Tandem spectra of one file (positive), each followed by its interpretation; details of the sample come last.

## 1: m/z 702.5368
85.101 → 5 C6H13+; 87.045 → 2 C4H7O2+; 89.060 → 22 C4H9O2+; 90.065 → 1; 97.101 → 1 C7H13+; 99.120 → 1; 103.038 → 3 C4H7O3+; 113.131 → 1 C8H17+; 117.090 → 3; 127.147 → 1; 131.072 → 2; 133.086 → 19; 134.089 → 1; 177.114 → 9 C11H15NO+•; 183.210 → 2 C13H27+; 184.071 → 2; 221.135 → 1; 227.235 → 2; 235.117 → 1 C10H19O6+; 271.264 → 3 C17H35O2+; 315.289 → 4 C19H39O3+; 503.313 → 1; 563.500 → 2; 685.511 → 12 C35H73O12+ (loss of NH3); 686.515 → 8; 699.427 → 3; 700.461 → 2; 702.535 → 100 C35H76NO12+ precursor
ID: Ion formula C35H76NO12+; adduct and structure open. Class: Organooxygen compounds. Elutes at 6.9 min.

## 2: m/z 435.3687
85.099 → 8; 89.060 → 80; 90.062 → 4; 97.102 → 4 C7H13+; 98.984 → 24; 113.134 → 4; 117.088 → 5; 133.086 → 61; 134.088 → 3; 137.130 → 5; 177.114 → 25; 195.122 → 4 C8H19O5+; 197.183 → 3; 197.226 → 13 C14H29+; 213.005 → 3; 239.147 → 46 C10H23O6+ (loss of C14H28); 240.153 → 13; 241.255 → 5; 243.220 → 3; 267.168 → 4; 285.279 → 8 C18H37O2+ (loss of C6H14O4); 329.304 → 5 C20H41O3+ (loss of C4H10O3); 375.242 → 3; 377.265 → 15; 378.259 → 4; 391.339 → 9; 433.265 → 4; 435.369 → 100 C24H51O6+ precursor
ID: Ion C24H51O6+, likely [M+H]+ of C24H50O6; structure open. Class: Organooxygen compounds. Elutes at 7.4 min.
Chance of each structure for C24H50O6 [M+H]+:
CCCCCCCCCCCCCCOCCOCCOCCOCCOCCO 47%
other 53%

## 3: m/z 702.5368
85.101 → 4 C6H13+; 87.044 → 1 C4H7O2+; 89.060 → 26 C4H9O2+; 90.064 → 1; 103.037 → 1; 113.133 → 3 C8H17+; 117.091 → 2 C6H13O2+; 133.086 → 17; 177.114 → 6 C11H15NO+•; 183.211 → 3 C13H27+; 184.076 → 1 C12H10NO+; 221.145 → 1; 227.237 → 1; 265.165 → 1 C12H25O6+; 271.261 → 3; 283.176 → 1; 315.290 → 3 C19H39O3+; 503.306 → 1 C22H47O12+ (loss of C13H29N); 563.499 → 2; 564.504 → 1; 685.507 → 14 C35H73O12+ (loss of NH3); 686.512 → 5; 687.512 → 1; 699.427 → 4; 699.495 → 1; 700.435 → 2; 700.492 → 1; 702.536 → 100 C35H76NO12+ precursor
ID: Ion formula C35H76NO12+; adduct and structure open. Class: Organooxygen compounds. Elutes at 6.9 min.

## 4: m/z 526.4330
85.100 → 6 C6H13+; 89.060 → 32; 113.130 → 5; 133.087 → 40; 134.088 → 6; 177.113 → 11; 183.211 → 4; 221.140 → 3; 265.168 → 5; 271.262 → 4 C17H35O2+; 283.170 → 4; 315.288 → 4; 327.203 → 21; 328.216 → 3; 509.405 → 100 C27H57O8+ (loss of NH3); 510.411 → 20; 511.405 → 3; 526.431 → 84 C27H60NO8+ precursor
ID: Ion C27H60NO8+, likely [M+NH4]+ of C27H56O8; structure open. Class: Organooxygen compounds. Elutes at 7.0 min.
Chance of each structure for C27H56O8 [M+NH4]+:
CCCCCCCCCCCCCOCCOCCOCCOCCOCCOCCOCCO 23%
CC(C)CCCCCCCCCCOCCOCCOCCOCCOCCOCCOCCO 16%
other 61%

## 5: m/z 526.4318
85.099 → 3; 89.060 → 34; 127.149 → 4 C9H19+; 133.087 → 29; 177.112 → 13; 221.137 → 4; 271.264 → 6 C17H35O2+; 315.288 → 5; 327.199 → 11; 328.209 → 4; 509.405 → 100 C27H57O8+ (loss of NH3); 510.411 → 28; 511.413 → 7; 526.430 → 76 C27H60NO8+ precursor
ID: Ion C27H60NO8+, likely [M+NH4]+ of C27H56O8; structure open. Class: Organooxygen compounds. Elutes at 7.0 min.
Chance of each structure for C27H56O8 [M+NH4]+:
CCCCCCCCCCCCCOCCOCCOCCOCCOCCOCCOCCO 23%
CC(C)CCCCCCCCCCOCCOCCOCCOCCOCCOCCOCCO 16%
other 61%

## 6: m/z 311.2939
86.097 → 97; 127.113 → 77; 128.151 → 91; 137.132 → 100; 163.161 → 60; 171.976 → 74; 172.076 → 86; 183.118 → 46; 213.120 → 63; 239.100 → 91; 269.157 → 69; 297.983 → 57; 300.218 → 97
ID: Unassigned. Elutes at 7.1 min.

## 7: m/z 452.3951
85.101 → 6 C6H13+; 89.060 → 26; 97.101 → 4 C7H13+; 98.984 → 19; 111.116 → 3; 133.087 → 27; 151.097 → 3; 177.112 → 9; 221.141 → 5; 239.150 → 23; 241.257 → 5; 285.280 → 3; 435.370 → 100 C24H51O6+ (loss of NH3); 436.374 → 23; 437.378 → 9; 452.400 → 8
ID: Ion formula C24H54NO6+; adduct and structure open. Another ion of the same compound would help confirm this. Elutes at 7.4 min.

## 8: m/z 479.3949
83.086 → 6; 85.101 → 29 C6H13+; 87.043 → 6; 89.060 → 93; 97.101 → 8 C7H13+; 99.118 → 14; 100.120 → 6; 103.072 → 6; 113.132 → 10 C8H17+; 117.091 → 14 C6H13O2+; 133.086 → 100; 134.091 → 19; 141.164 → 7 C10H21+; 177.113 → 55; 197.223 → 9; 221.137 → 20; 239.149 → 11 C10H23O6+; 241.245 → 5; 283.176 → 70 C12H27O7+ (loss of C14H28); 284.177 → 22; 285.171 → 5; 285.282 → 29; 286.279 → 12; 330.311 → 7; 391.344 → 5; 435.362 → 11; 436.368 → 6; 479.394 → 97 C26H55O7+ precursor
ID: Ion C26H55O7+, likely [M+H]+ of C26H54O7; structure open. Class: Organooxygen compounds. Elutes at 7.3 min.
Chance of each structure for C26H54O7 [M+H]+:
3,6,9,12,15,18-Hexaoxadotriacontan-1-ol, CCCCCCCCCCCCCCOCCOCCOCCOCCOCCOCCO 47%
other 53%

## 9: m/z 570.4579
85.101 → 6 C6H13+; 89.060 → 22 C4H9O2+; 111.117 → 3 C8H15+; 117.091 → 4 C6H13O2+; 131.072 → 2; 133.087 → 29; 134.089 → 4; 177.112 → 19 C8H17O4+; 183.213 → 4; 199.129 → 3; 221.142 → 7 C13H19NO2+•; 228.236 → 3; 271.273 → 3; 274.235 → 2; 298.169 → 3; 315.287 → 4; 329.313 → 3; 359.327 → 3; 371.225 → 14 C16H35O9+ (loss of C13H29N); 553.433 → 51 C29H61O9+ (loss of NH3); 554.436 → 12; 555.448 → 2; 566.345 → 4; 567.307 → 3; 567.351 → 6; 568.380 → 4; 568.864 → 2; 570.455 → 100 C29H64NO9+ precursor
ID: Ion C29H64NO9+, likely [M+NH4]+ of C29H60O9; structure open. Class: Organooxygen compounds. Elutes at 6.8 min.
Chance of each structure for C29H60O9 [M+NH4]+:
CCCCCCCCCCCCCOCCOCCOCCOCCOCCOCCOCCOCCO 33%
CC(C)CCCCCCCCCCOCCOCCOCCOCCOCCOCCOCCOCCO 7%
other 60%

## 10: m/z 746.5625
83.087 → 2; 85.101 → 4 C6H13+; 87.046 → 3; 89.060 → 22 C4H9O2+; 99.119 → 1; 103.040 → 2 C4H7O3+; 111.118 → 1; 113.132 → 1 C8H17+; 117.091 → 2 C6H13O2+; 127.150 → 2; 131.070 → 1 C6H11O3+; 133.086 → 15; 134.092 → 1; 135.114 → 1; 177.113 → 11 C8H17O4+; 183.209 → 4; 221.141 → 3 C13H19NO2+•; 227.240 → 1; 265.160 → 1; 271.264 → 2; 315.290 → 3 C19H39O3+; 547.328 → 1 C24H51O13+ (loss of C13H29N); 671.408 → 2; 729.533 → 12 C37H77O13+ (loss of NH3); 730.531 → 3 C36H76NO13+ (loss of CH4); 743.453 → 2; 744.447 → 1; 746.563 → 100 C37H80NO13+ precursor
ID: Ion C37H80NO13+, likely [M+NH4]+ of C37H76O13; structure open. Elutes at 6.9 min.
Chance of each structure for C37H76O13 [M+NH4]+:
CCCCCCCCCCCCCOCCOCCOCCOCCOCCOCCOCCOCCOCCOCCOCCOCCO 34%
CC(C)CCCCCCCCCCOCCOCCOCCOCCOCCOCCOCCOCCOCCOCCOCCOCCO 6%
other 60%

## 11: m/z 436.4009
83.085 → 3; 85.043 → 3; 89.059 → 20; 98.985 → 99; 103.080 → 4; 113.120 → 3; 113.137 → 4; 116.997 → 8; 133.085 → 17; 141.167 → 5; 147.086 → 3; 177.111 → 6; 195.122 → 24 C8H19O5+; 214.182 → 4; 285.279 → 6; 313.302 → 4; 313.338 → 5; 375.346 → 5 C22H47O4+ (loss of C2H7NO); 376.353 → 6; 419.209 → 4; 419.373 → 100 C24H51O5+ (loss of NH3); 420.377 → 21; 421.376 → 11; 434.191 → 3
ID: Ion C24H54NO5+, likely [M+NH4]+ of C24H50O5; structure open. Elutes at 8.0 min.
Chance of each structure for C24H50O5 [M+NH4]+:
2-[2-[2-(2-hexadecoxyethoxy)ethoxy]ethoxy]ethanol, CCCCCCCCCCCCCCCCOCCOCCOCCOCCO 46%
other 54%

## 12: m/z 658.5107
85.101 → 4 C6H13+; 87.044 → 1 C4H7O2+; 89.059 → 16 C4H9O2+; 90.062 → 1; 99.116 → 2 C7H15+; 103.038 → 2 C4H7O3+; 113.133 → 1 C8H17+; 117.091 → 2 C6H13O2+; 133.085 → 17; 134.091 → 1; 175.101 → 1; 177.114 → 9 C11H15NO+•; 183.209 → 2; 221.139 → 2 C10H21O5+; 227.235 → 1 C15H31O+; 265.162 → 2 C12H25O6+; 271.266 → 2; 315.289 → 3 C19H39O3+; 459.277 → 2 C20H43O11+ (loss of C13H29N); 460.288 → 1; 597.461 → 1; 641.483 → 19 C33H69O11+ (loss of NH3); 642.486 → 9; 643.493 → 2; 655.415 → 2; 655.455 → 1; 656.404 → 1; 658.511 → 100 C33H72NO11+ precursor
ID: Ion formula C33H72NO11+; adduct and structure open. Class: Organooxygen compounds. Elutes at 6.9 min.

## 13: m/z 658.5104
85.101 → 1 C6H13+; 89.059 → 26 C4H9O2+; 90.063 → 2; 103.041 → 2; 117.094 → 3; 131.068 → 2; 133.086 → 23; 141.162 → 1; 175.091 → 1; 177.114 → 8 C11H15NO+•; 177.167 → 1; 221.138 → 3 C10H21O5+; 227.240 → 2; 265.163 → 1 C12H25O6+; 271.263 → 3 C17H35O2+; 272.262 → 2; 315.297 → 3; 417.302 → 2; 459.281 → 2 C20H43O11+ (loss of C13H29N); 463.341 → 1; 525.287 → 1; 597.352 → 2; 597.455 → 1 C31H65O10+ (loss of C2H7NO); 641.481 → 19 C33H69O11+ (loss of NH3); 642.490 → 7; 643.492 → 2; 655.397 → 2; 658.510 → 100 C33H72NO11+ precursor
ID: Ion formula C33H72NO11+; adduct and structure open. Elutes at 7.0 min.

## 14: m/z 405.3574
85.102 → 47; 86.104 → 5; 87.081 → 32 C5H11O+; 89.057 → 6; 97.104 → 6; 99.116 → 13 C7H15+; 103.075 → 42 C5H11O2+; 111.115 → 17; 113.131 → 15 C8H17+; 117.094 → 4; 127.149 → 11; 154.165 → 5; 169.195 → 30 C12H25+; 175.137 → 5; 195.122 → 27 C8H19O5+; 196.121 → 6; 213.221 → 29 C14H29O+ (loss of C9H20O4); 214.221 → 8; 267.102 → 5; 271.261 → 100 C17H35O2+ (loss of C6H14O3); 272.269 → 17; 275.305 → 4; 307.141 → 5; 329.302 → 22; 330.235 → 4; 330.303 → 5; 368.304 → 5; 405.358 → 46 C23H49O5+ precursor
ID: Ion C23H49O5+, likely [M+H]+ of C23H48O5; structure open. Class: Organooxygen compounds. Elutes at 7.6 min.
Chance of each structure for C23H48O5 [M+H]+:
CCCCCCCCCCCCOCCOCC(C)OCC(C)OCC(C)O (in silico) 17%
other 83%

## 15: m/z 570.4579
85.101 → 2; 89.060 → 27 C4H9O2+; 97.102 → 3 C7H13+; 113.132 → 3 C8H17+; 117.093 → 4; 133.086 → 28; 177.111 → 8 C8H17O4+; 183.211 → 3 C13H27+; 221.138 → 3 C10H21O5+; 227.235 → 2; 271.262 → 6 C17H35O2+; 315.289 → 5; 371.228 → 7 C16H35O9+ (loss of C13H29N); 372.235 → 3; 553.431 → 52 C29H61O9+ (loss of NH3); 554.434 → 17; 555.435 → 5; 570.459 → 100
ID: Ion C29H64NO9+, likely [M+NH4]+ of C29H60O9; structure open. Class: Organooxygen compounds. Elutes at 7.0 min.
Chance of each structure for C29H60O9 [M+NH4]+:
CCCCCCCCCCCCCOCCOCCOCCOCCOCCOCCOCCOCCO 33%
CC(C)CCCCCCCCCCOCCOCCOCCOCCOCCOCCOCCOCCO 7%
other 60%

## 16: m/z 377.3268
77.008 → 3; 81.068 → 3; 83.051 → 5; 85.101 → 21 C6H13+; 89.060 → 23; 99.117 → 3 C7H15+; 107.064 → 4; 107.086 → 6 C8H11+; 113.130 → 5; 127.128 → 3; 127.147 → 5 C9H19+; 133.086 → 16; 134.084 → 7; 135.118 → 3; 141.166 → 4; 146.995 → 3; 157.101 → 3; 177.112 → 12; 183.178 → 6; 195.123 → 44 C8H19O5+ (loss of C13H26); 196.131 → 13; 255.180 → 3; 308.325 → 4; 319.235 → 4; 326.197 → 3; 360.273 → 3; 363.311 → 9 C20H43O5+ (loss of CH2); 377.323 → 100 C21H45O5+ precursor
ID: Ion C21H45O5+, likely [M+H]+ of C21H44O5; structure open. Class: Organooxygen compounds. Elutes at 6.7 min.
Chance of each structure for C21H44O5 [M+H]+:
2-[2-[2-(2-tridecoxyethoxy)ethoxy]ethoxy]ethanol, CCCCCCCCCCCCCOCCOCCOCCOCCO 43%
2-[2-[2-[2-(11-methyldodecoxy)ethoxy]ethoxy]ethoxy]ethanol, CC(C)CCCCCCCCCCOCCOCCOCCOCCO 5%
other 52%

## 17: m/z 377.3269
85.102 → 10; 87.045 → 6 C4H7O2+; 89.060 → 69; 97.100 → 7; 111.111 → 5; 113.133 → 11 C8H17+; 127.152 → 15; 131.070 → 7 C6H11O3+; 133.086 → 69; 135.099 → 9; 137.132 → 6 C10H17+; 139.146 → 5; 151.096 → 9 C6H15O4+; 161.136 → 5; 163.147 → 5; 177.107 → 12; 195.064 → 5; 195.123 → 100 C8H19O5+ (loss of C13H26); 196.125 → 17; 213.031 → 6; 243.198 → 7; 255.231 → 10; 271.267 → 6; 290.272 → 5; 315.287 → 10 C19H39O3+ (loss of C2H6O2); 328.723 → 6; 333.302 → 6; 377.328 → 74 C21H45O5+ precursor
ID: Ion C21H45O5+, likely [M+H]+ of C21H44O5; structure open. Class: Organooxygen compounds. Elutes at 7.1 min.
Chance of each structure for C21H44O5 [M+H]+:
2-[2-[2-(2-tridecoxyethoxy)ethoxy]ethoxy]ethanol, CCCCCCCCCCCCCOCCOCCOCCOCCO 43%
2-[2-[2-[2-(11-methyldodecoxy)ethoxy]ethoxy]ethoxy]ethanol, CC(C)CCCCCCCCCCOCCOCCOCCOCCO 5%
other 52%

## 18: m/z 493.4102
85.101 → 9 C6H13+; 88.048 → 4; 89.060 → 92; 97.101 → 4; 111.117 → 4 C8H15+; 127.147 → 6 C9H19+; 133.086 → 100; 134.094 → 7; 141.166 → 5; 155.178 → 5; 157.125 → 4; 177.112 → 41; 195.122 → 6 C8H19O5+; 211.242 → 8 C15H31+; 221.142 → 16; 239.152 → 10; 255.269 → 7 C17H35O+; 283.174 → 55 C12H27O7+; 283.263 → 49; 284.179 → 10; 284.263 → 12; 285.178 → 4; 299.293 → 12 C19H39O2+ (loss of C8H18O5); 343.284 → 4; 343.315 → 6; 450.380 → 3; 477.380 → 6 C26H53O7+ (loss of CH4); 493.407 → 81 C27H57O7+ precursor
ID: Ion C27H57O7+, likely [M+H]+ of C27H56O7; structure open. Class: Organooxygen compounds. Elutes at 7.7 min.
Chance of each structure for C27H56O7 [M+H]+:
CCCCCCCCCCCCCCCOCCOCCOCCOCCOCCOCCO 45%
other 55%

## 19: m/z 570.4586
85.101 → 3 C6H13+; 89.060 → 30 C4H9O2+; 113.132 → 3 C8H17+; 117.090 → 3 C6H13O2+; 133.086 → 20; 177.113 → 12 C8H17O4+; 183.213 → 3; 271.261 → 3 C17H35O2+; 315.290 → 3; 371.228 → 8 C16H35O9+ (loss of C13H29N); 509.406 → 3 C27H57O8+ (loss of C2H7NO); 553.431 → 63 C29H61O9+ (loss of NH3); 554.436 → 18; 555.435 → 4; 570.458 → 100 C29H64NO9+ precursor
ID: Ion C29H64NO9+, likely [M+NH4]+ of C29H60O9; structure open. Class: Organooxygen compounds. Elutes at 7.0 min.
Chance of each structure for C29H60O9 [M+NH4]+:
CCCCCCCCCCCCCOCCOCCOCCOCCOCCOCCOCCOCCO 33%
CC(C)CCCCCCCCCCOCCOCCOCCOCCOCCOCCOCCOCCO 7%
other 60%

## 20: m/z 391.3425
85.102 → 10 C6H13+; 89.059 → 100; 90.064 → 5; 99.117 → 7 C7H15+; 107.070 → 10 C4H11O3+; 127.150 → 10; 133.085 → 67; 134.089 → 3; 151.096 → 6 C6H15O4+; 177.113 → 21; 195.122 → 87 C8H19O5+ (loss of C14H28); 196.121 → 5; 197.225 → 7 C14H29+ (loss of C8H18O5); 285.282 → 7; 347.314 → 4 C20H43O4+ (loss of C2H4O); 391.340 → 94 C22H47O5+ precursor
ID: Ion formula C22H47O5+; adduct and structure open. Class: Organooxygen compounds. Elutes at 7.4 min.

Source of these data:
Organism: Homo sapiens
Instrument: maXis impact HD
Study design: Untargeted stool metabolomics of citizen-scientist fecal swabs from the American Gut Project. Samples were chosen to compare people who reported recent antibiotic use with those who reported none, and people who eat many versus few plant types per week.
Extract: 90% ethanol-water
Material: stool (fecal swab)
Method: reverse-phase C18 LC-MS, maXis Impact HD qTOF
Project: American Gut Phase 1 - Metabolomics
Tags: human, stool, fecal, metabolome
Accession: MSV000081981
